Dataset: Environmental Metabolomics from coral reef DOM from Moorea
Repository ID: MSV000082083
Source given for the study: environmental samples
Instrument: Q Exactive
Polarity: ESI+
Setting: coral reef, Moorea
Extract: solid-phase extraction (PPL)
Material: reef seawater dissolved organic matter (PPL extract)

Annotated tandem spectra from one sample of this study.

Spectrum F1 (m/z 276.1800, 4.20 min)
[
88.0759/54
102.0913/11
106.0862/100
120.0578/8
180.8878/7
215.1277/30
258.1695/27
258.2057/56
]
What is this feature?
Ion C13H26NO5+, likely [M+H]+ of C13H25NO5; structure open.
Chance of each structure for C13H25NO5 [M+H]+: 0.19 O=C(O)CCCCCCCC(=O)OCCNCCO (in silico) | 0.05 O=C(O)CCCCCCCC(=O)N(CCO)CCO (in silico) | 0.76 other
Assigned peaks: 88.0759: C4H10NO+ | 102.0913: C5H12NO+ | 106.0862: C4H12NO2+ | 215.1277: C11H19O4+ | 258.1695: C13H24NO4+

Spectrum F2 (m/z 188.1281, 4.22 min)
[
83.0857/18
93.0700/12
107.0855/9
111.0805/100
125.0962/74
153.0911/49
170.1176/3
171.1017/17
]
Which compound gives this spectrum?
The ion is C9H18NO3+. Class: Lactones.
Assigned peaks: 83.0857: C6H11+ | 93.0700: C7H9+ | 107.0855: C8H11+ | 111.0805: C7H11O+ | 125.0962: C8H13O+ | 153.0911: C9H13O2+ | 171.1017: C9H15O3+

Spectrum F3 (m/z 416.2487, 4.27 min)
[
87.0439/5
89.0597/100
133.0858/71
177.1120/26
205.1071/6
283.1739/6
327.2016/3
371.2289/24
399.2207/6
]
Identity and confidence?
Ion C17H38NO10+, likely [M+NH4]+ of C17H34O10; structure open.
Chance of each structure for C17H34O10 [M+NH4]+: 0.20 O=COCCOCCOCCOCCOCCOCCOCCOCCO (in silico) | 0.80 other
Assigned peaks: 87.0439: C4H7O2+ | 89.0597: C4H9O2+ | 133.0858: C6H13O3+ | 177.1120: C8H17O4+ | 205.1071: C9H17O5+ | 371.2289: C16H35O9+

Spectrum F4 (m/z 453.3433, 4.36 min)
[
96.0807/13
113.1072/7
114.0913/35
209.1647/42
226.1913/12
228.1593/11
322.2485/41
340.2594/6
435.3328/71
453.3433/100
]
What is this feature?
The ion is C24H45N4O4+. Class: Lactams.
Assigned peaks: 96.0807: C6H10N+ | 113.1072: C6H13N2+ | 114.0913: C6H12NO+ | 209.1647: C12H21N2O+ | 226.1913: C12H24N3O+ | 228.1593: C12H22NO3+ | 322.2485: C18H32N3O2+ | 340.2594: C18H34N3O3+ | 435.3328: C24H43N4O3+ | 453.3433: C24H45N4O4+ precursor

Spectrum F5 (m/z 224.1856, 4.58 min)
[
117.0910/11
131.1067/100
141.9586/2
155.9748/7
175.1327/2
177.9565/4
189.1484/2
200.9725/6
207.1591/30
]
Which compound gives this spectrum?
Ion C10H26NO4+, likely [M+NH4]+ of C10H22O4; structure open.
Chance of each structure for C10H22O4 [M+NH4]+: 0.14 COCC(C)OCC(C)OCC(C)O | 0.05 3-[3-(3-methoxypropoxy)propoxy]propan-1-ol, COCCCOCCCOCCCO | 0.81 other
Assigned peaks: 117.0910: C6H13O2+ | 131.1067: C7H15O2+ | 207.1591: C10H23O4+

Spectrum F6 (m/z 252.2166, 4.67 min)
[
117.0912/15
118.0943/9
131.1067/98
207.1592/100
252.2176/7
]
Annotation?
Ion C12H30NO4+, likely [M+NH4]+ of C12H26O4; structure open. Class: Organooxygen compounds.
Assigned peaks: 117.0912: C6H13O2+ | 131.1067: C7H15O2+ | 207.1592: C10H23O4+ | 252.2176: C12H30NO4+ precursor

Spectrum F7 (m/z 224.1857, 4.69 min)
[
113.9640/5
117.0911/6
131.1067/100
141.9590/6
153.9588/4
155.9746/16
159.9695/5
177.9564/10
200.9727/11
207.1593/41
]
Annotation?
Ion C10H26NO4+, likely [M+NH4]+ of C10H22O4; structure open. Class: Organooxygen compounds.
Chance of each structure for C10H22O4 [M+NH4]+: 0.14 COCC(C)OCC(C)OCC(C)O | 0.05 3-[3-(3-methoxypropoxy)propoxy]propan-1-ol, COCCCOCCCOCCCO | 0.81 other
Assigned peaks: 117.0911: C6H13O2+ | 131.1067: C7H15O2+ | 207.1593: C10H23O4+

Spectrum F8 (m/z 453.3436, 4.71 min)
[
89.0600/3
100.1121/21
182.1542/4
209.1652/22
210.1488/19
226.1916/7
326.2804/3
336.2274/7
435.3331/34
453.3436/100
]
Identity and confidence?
The ion is C24H45N4O4+. Class: Lactams.
Assigned peaks: 100.1121: C6H14N+ | 182.1542: C11H20NO+ | 209.1652: C12H21N2O+ | 210.1488: C12H20NO2+ | 226.1916: C12H24N3O+ | 326.2804: C18H36N3O2+ | 336.2274: C18H30N3O3+ | 435.3331: C24H43N4O3+ | 453.3436: C24H45N4O4+ precursor

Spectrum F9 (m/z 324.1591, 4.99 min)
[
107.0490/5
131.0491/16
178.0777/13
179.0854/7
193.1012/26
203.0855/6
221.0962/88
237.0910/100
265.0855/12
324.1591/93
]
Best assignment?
The ion is C20H22NO3+.
Assigned peaks: 107.0490: C7H7O+ | 131.0491: C9H7O+ | 178.0777: C14H10+• | 179.0854: C14H11+ | 193.1012: C15H13+ | 203.0855: C16H11+ | 221.0962: C16H13O+ | 237.0910: C16H13O2+ | 265.0855: C17H13O3+ | 324.1591: C20H22NO3+ precursor

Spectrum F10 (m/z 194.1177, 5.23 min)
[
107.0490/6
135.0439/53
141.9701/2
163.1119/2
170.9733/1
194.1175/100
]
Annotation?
The ion is C11H16NO2+.
Assigned peaks: 107.0490: C7H7O+ | 135.0439: C8H7O2+ | 194.1175: C11H16NO2+ precursor

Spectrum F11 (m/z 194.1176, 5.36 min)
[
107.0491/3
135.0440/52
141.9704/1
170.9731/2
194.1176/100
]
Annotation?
The ion is C11H16NO2+.
Assigned peaks: 107.0491: C7H7O+ | 135.0440: C8H7O2+ | 194.1176: C11H16NO2+ precursor

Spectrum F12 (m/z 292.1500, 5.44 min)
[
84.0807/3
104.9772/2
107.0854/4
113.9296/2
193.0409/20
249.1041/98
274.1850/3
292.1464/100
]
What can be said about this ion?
Unassigned.

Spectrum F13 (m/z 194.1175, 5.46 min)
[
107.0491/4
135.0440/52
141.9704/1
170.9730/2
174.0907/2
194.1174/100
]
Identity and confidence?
The ion is C11H16NO2+.
Assigned peaks: 107.0491: C7H7O+ | 135.0440: C8H7O2+ | 194.1174: C11H16NO2+ precursor

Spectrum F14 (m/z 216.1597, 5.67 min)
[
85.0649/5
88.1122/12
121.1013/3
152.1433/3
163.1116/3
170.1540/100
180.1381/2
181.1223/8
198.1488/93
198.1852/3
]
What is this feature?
Ion C11H22NO3+, likely [M+H]+ of C11H21NO3; structure open. Class: Fatty Acyls.
Chance of each structure for C11H21NO3 [M+H]+: 0.39 6-oxo-6-(pentylamino)hexanoic acid, CCCCCNC(=O)CCCCC(=O)O | 0.19 6-(3-methylbutylamino)-6-oxohexanoic acid, CC(C)CCNC(=O)CCCCC(=O)O | 0.09 6-(2-methylbutylamino)-6-oxohexanoic acid, CCC(C)CNC(=O)CCCCC(=O)O | 0.33 other
Assigned peaks: 85.0649: C5H9O+ | 88.1122: C5H14N+ | 170.1540: C10H20NO+ | 181.1223: C11H17O2+ | 198.1488: C11H20NO2+

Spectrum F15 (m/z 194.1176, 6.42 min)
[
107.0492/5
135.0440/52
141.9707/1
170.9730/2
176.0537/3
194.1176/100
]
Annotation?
The ion is C11H16NO2+.
Assigned peaks: 107.0492: C7H7O+ | 135.0440: C8H7O2+ | 194.1176: C11H16NO2+ precursor

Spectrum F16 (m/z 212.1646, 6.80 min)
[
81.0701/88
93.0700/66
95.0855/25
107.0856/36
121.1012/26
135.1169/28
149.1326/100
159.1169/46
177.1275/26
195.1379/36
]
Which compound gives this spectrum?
The ion is C12H22NO2+.
Assigned peaks: 81.0701: C6H9+ | 93.0700: C7H9+ | 95.0855: C7H11+ | 107.0856: C8H11+ | 121.1012: C9H13+ | 135.1169: C10H15+ | 149.1326: C11H17+ | 159.1169: C12H15+ | 177.1275: C12H17O+ | 195.1379: C12H19O2+

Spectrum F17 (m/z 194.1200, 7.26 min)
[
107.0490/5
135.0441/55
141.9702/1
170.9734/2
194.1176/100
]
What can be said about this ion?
The ion is C11H16NO2+.
Assigned peaks: 107.0490: C7H7O+ | 135.0441: C8H7O2+ | 194.1176: C11H16NO2+ precursor

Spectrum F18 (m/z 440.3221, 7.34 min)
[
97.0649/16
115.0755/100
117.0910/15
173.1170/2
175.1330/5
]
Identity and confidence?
Ion C21H46NO8+, likely [M+NH4]+ of C21H42O8; structure open. Class: Organooxygen compounds.
Chance of each structure for C21H42O8 [M+NH4]+: 0.13 CC(O)COC(C)COC(C)COC(C)COC(C)COC(C)COCC1CO1 (in silico) | 0.87 other
Assigned peaks: 97.0649: C6H9O+ | 115.0755: C6H11O2+ | 117.0910: C6H13O2+ | 175.1330: C9H19O3+

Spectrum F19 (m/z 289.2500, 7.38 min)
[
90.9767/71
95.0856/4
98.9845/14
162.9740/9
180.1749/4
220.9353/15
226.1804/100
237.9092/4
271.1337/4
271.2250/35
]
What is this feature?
No annotation.

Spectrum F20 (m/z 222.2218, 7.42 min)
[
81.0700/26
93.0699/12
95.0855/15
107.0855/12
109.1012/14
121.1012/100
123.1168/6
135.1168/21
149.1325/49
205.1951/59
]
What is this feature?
The ion is C15H28N+.
Assigned peaks: 81.0700: C6H9+ | 93.0699: C7H9+ | 95.0855: C7H11+ | 107.0855: C8H11+ | 109.1012: C8H13+ | 121.1012: C9H13+ | 123.1168: C9H15+ | 135.1168: C10H15+ | 149.1325: C11H17+ | 205.1951: C15H25+

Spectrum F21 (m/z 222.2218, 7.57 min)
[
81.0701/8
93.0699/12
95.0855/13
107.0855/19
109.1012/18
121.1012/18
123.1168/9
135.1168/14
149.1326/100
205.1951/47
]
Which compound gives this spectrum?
The ion is C15H28N+.
Assigned peaks: 81.0701: C6H9+ | 93.0699: C7H9+ | 95.0855: C7H11+ | 107.0855: C8H11+ | 109.1012: C8H13+ | 121.1012: C9H13+ | 123.1168: C9H15+ | 135.1168: C10H15+ | 149.1326: C11H17+ | 205.1951: C15H25+

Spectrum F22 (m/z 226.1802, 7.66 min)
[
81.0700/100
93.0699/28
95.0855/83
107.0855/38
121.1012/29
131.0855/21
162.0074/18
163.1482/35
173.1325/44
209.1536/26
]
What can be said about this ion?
The ion is C13H24NO2+.
Assigned peaks: 81.0700: C6H9+ | 93.0699: C7H9+ | 95.0855: C7H11+ | 107.0855: C8H11+ | 121.1012: C9H13+ | 131.0855: C10H11+ | 163.1482: C12H19+ | 173.1325: C13H17+ | 209.1536: C13H21O2+

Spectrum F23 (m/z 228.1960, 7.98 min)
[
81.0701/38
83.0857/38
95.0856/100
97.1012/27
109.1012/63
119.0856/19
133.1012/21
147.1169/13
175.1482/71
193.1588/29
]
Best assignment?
The ion is C13H26NO2+. Class: Fatty Acyls.
Assigned peaks: 81.0701: C6H9+ | 83.0857: C6H11+ | 95.0856: C7H11+ | 97.1012: C7H13+ | 109.1012: C8H13+ | 119.0856: C9H11+ | 133.1012: C10H13+ | 147.1169: C11H15+ | 175.1482: C13H19+ | 193.1588: C13H21O+

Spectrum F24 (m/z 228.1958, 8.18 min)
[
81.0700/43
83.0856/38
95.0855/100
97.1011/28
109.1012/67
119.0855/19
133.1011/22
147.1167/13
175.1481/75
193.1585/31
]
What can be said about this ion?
The ion is C13H26NO2+. Class: Fatty Acyls.
Assigned peaks: 81.0700: C6H9+ | 83.0856: C6H11+ | 95.0855: C7H11+ | 97.1011: C7H13+ | 109.1012: C8H13+ | 119.0855: C9H11+ | 133.1011: C10H13+ | 147.1167: C11H15+ | 175.1481: C13H19+ | 193.1585: C13H21O+

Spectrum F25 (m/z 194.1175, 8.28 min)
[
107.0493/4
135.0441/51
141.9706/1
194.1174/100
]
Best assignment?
The ion is C11H16NO2+.
Assigned peaks: 107.0493: C7H7O+ | 135.0441: C8H7O2+ | 194.1174: C11H16NO2+ precursor

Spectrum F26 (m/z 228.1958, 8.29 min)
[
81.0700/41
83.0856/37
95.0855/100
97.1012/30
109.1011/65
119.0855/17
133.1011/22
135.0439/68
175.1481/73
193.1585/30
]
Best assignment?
The ion is C13H26NO2+. Class: Fatty Acyls.
Assigned peaks: 81.0700: C6H9+ | 83.0856: C6H11+ | 95.0855: C7H11+ | 97.1012: C7H13+ | 109.1011: C8H13+ | 119.0855: C9H11+ | 133.1011: C10H13+ | 175.1481: C13H19+ | 193.1585: C13H21O+

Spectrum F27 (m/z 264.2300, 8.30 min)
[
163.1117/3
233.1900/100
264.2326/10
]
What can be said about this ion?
Unknown.

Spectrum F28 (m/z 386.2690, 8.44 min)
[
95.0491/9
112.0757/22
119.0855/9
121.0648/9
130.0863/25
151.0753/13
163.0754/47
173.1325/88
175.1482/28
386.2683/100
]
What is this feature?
Ion C24H36NO3+, likely [M+H]+ of C24H35NO3; structure open.
Assigned peaks: 95.0491: C6H7O+ | 112.0757: C6H10NO+ | 119.0855: C9H11+ | 121.0648: C8H9O+ | 130.0863: C6H12NO2+ | 151.0753: C9H11O2+ | 163.0754: C10H11O2+ | 173.1325: C13H17+ | 175.1482: C13H19+ | 386.2683: C24H36NO3+ precursor

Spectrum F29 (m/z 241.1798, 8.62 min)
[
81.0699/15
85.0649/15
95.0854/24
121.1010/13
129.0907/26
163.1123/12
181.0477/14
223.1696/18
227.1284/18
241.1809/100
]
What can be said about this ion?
The ion is C14H25O3+.
Assigned peaks: 81.0699: C6H9+ | 85.0649: C5H9O+ | 95.0854: C7H11+ | 121.1010: C9H13+ | 129.0907: C7H13O2+ | 163.1123: C11H15O+ | 223.1696: C14H23O2+ | 241.1809: C14H25O3+ precursor

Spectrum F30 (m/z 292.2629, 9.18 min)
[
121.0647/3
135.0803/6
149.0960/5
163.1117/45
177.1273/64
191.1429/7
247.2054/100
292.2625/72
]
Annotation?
The ion is C19H34NO+. Class: Benzene and substituted derivatives.
Assigned peaks: 135.0803: C9H11O+ | 149.0960: C10H13O+ | 163.1117: C11H15O+ | 177.1273: C12H17O+ | 191.1429: C13H19O+ | 247.2054: C17H27O+ | 292.2625: C19H34NO+ precursor

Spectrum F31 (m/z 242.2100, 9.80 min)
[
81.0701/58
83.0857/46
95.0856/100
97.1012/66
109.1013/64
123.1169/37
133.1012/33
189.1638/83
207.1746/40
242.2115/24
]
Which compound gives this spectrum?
The ion is C14H28NO2+.
Assigned peaks: 81.0701: C6H9+ | 83.0857: C6H11+ | 95.0856: C7H11+ | 97.1012: C7H13+ | 109.1013: C8H13+ | 123.1169: C9H15+ | 133.1012: C10H13+ | 189.1638: C14H21+ | 207.1746: C14H23O+ | 242.2115: C14H28NO2+ precursor

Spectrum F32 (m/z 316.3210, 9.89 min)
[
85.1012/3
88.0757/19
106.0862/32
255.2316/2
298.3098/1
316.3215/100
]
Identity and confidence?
The ion is C19H42NO2+.
Assigned peaks: 85.1012: C6H13+ | 298.3098: C19H40NO+ | 316.3215: C19H42NO2+ precursor

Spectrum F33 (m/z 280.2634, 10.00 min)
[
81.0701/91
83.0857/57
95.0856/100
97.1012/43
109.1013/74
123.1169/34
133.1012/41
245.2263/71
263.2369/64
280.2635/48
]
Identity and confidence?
The ion is C18H34NO+. Class: Fatty Acyls.
Assigned peaks: 81.0701: C6H9+ | 83.0857: C6H11+ | 95.0856: C7H11+ | 97.1012: C7H13+ | 109.1013: C8H13+ | 123.1169: C9H15+ | 133.1012: C10H13+ | 245.2263: C18H29+ | 263.2369: C18H31O+ | 280.2635: C18H34NO+ precursor

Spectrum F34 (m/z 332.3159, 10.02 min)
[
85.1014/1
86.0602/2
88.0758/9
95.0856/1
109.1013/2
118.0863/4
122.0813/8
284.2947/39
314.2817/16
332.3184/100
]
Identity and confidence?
Unassigned.

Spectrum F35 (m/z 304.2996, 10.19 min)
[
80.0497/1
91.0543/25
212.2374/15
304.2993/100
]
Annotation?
The ion is C21H38N+. Class: Benzene and substituted derivatives.
Assigned peaks: 91.0543: C7H7+ | 212.2374: C14H30N+ | 304.2993: C21H38N+ precursor

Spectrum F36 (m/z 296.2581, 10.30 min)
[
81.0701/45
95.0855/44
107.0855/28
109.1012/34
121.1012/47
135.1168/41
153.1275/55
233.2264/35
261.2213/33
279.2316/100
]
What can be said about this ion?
The ion is C18H34NO2+.
Assigned peaks: 81.0701: C6H9+ | 95.0855: C7H11+ | 107.0855: C8H11+ | 109.1012: C8H13+ | 121.1012: C9H13+ | 135.1168: C10H15+ | 153.1275: C10H17O+ | 233.2264: C17H29+ | 261.2213: C18H29O+ | 279.2316: C18H31O2+

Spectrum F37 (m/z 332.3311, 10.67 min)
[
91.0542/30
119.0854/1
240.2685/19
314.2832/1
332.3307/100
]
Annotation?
[M]+ of C23H42N: Benzyl-dimethyl-tetradecylammonium, CCCCCCCCCCCCCC[N+](C)(C)Cc1ccccc1, or an isomer much like it. Class: Benzene and substituted derivatives.
Chance of each structure for C23H42N [M]+: 0.99 Benzyl-dimethyl-tetradecylammonium, CCCCCCCCCCCCCC[N+](C)(C)Cc1ccccc1 | 0.01 other
Assigned peaks: 91.0542: C7H7+ | 240.2685: C16H34N+ | 332.3307: C23H42N+ precursor

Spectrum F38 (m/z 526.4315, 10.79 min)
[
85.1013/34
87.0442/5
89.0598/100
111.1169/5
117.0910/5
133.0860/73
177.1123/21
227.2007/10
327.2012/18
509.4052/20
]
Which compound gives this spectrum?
Ion C27H60NO8+, likely [M+NH4]+ of C27H56O8; structure open. Class: Organooxygen compounds.
Chance of each structure for C27H56O8 [M+NH4]+: 0.19 CCCCCCCCCCCCCOCCOCCOCCOCCOCCOCCOCCO | 0.10 CCCCCCCCCCCC(C)OCCOCCOCCOCCOCCOCCOCCO (in silico) | 0.71 other
Assigned peaks: 85.1013: C6H13+ | 87.0442: C4H7O2+ | 111.1169: C8H15+ | 117.0910: C6H13O2+ | 227.2007: C14H27O2+ | 327.2012: C14H31O8+ | 509.4052: C27H57O8+
